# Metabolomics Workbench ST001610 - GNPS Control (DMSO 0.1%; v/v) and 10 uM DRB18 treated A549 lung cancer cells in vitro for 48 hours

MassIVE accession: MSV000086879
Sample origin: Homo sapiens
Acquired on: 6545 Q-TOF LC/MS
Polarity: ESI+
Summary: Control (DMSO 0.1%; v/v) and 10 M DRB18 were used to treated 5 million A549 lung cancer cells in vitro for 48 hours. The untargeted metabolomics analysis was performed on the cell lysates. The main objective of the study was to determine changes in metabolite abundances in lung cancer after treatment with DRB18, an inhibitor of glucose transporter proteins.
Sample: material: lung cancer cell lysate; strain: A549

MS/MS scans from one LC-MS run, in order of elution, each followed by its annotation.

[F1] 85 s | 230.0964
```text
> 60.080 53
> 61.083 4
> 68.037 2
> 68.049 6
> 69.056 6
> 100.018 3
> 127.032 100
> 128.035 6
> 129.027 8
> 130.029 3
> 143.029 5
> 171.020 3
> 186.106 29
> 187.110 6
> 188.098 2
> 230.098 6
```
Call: [M]+, C9H16N3O2S, c1(CC(C(=O)O)[N+](C)(C)C)c[nH]c(=S)[nH]1, Ergothioneine [level 2].
Fragment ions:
  230.098 = C9H16N3O2S+ precursor
  186.106 = C8H16N3S+ loss of CO2
  127.032 = C5H7N2S+
  68.049 = C4H6N+
  60.080 = C3H10N+ protonated trimethylamine

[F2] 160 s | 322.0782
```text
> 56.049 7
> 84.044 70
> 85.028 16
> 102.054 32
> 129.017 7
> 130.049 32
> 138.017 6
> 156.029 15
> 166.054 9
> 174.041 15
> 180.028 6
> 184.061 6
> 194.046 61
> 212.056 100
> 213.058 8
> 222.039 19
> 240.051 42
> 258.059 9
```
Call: C11H16NO10+; most likely C11H15NO10 as [M+H]+. No structure assigned. Likely class: Carboxylic acids and derivatives.
Fragment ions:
  258.059 = C10H12NO7+ loss of CH2O2 + H2O
  240.051 = C10H10NO6+ loss of CH6O4
  222.039 = C10H8NO5+
  212.056 = C9H10NO5+
  184.061 = C8H10NO4+
  180.028 = C8H6NO4+
  156.029 = C6H6NO4+
  130.049 = C5H8NO3+
  102.054 = C4H8NO2+
  85.028 = C4H5O2+
  84.044 = C4H6NO+
  56.049 = C3H6N+
Ranked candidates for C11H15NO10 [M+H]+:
  O=C(O)CCC(NC(=O)CC(O)(CC(=O)O)C(=O)O)C(=O)O, p=30%
  O=C(O)CCC(NC(=O)C(O)(CC(=O)O)CC(=O)O)C(=O)O, p=23%
  NC(CCC(=O)O)C(=O)OC(CC(=O)O)(CC(=O)O)C(=O)O, p=5%
  not listed, p=42%

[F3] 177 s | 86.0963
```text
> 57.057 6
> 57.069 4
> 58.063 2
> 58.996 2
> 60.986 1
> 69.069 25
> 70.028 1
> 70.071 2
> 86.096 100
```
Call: The ion is C5H12N+.
Fragment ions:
  86.096 = C5H12N+ precursor
  69.069 = C5H9+ loss of NH3
  57.069 = C4H9+ loss of CH3N

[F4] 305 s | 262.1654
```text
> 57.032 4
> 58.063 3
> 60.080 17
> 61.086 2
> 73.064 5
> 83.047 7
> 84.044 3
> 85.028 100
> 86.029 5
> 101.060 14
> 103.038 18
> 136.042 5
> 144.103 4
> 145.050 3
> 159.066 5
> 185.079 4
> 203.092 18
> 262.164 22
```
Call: acylcarnitine; CAR 5:0;O; C12H23NO5; [M+H]+.
Fragment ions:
  262.164 = C12H24NO5+ precursor
  103.038 = C4H7O3+
  101.060 = C5H9O2+
  85.028 = C4H5O2+
  73.064 = C4H9O+
  60.080 = C3H10N+
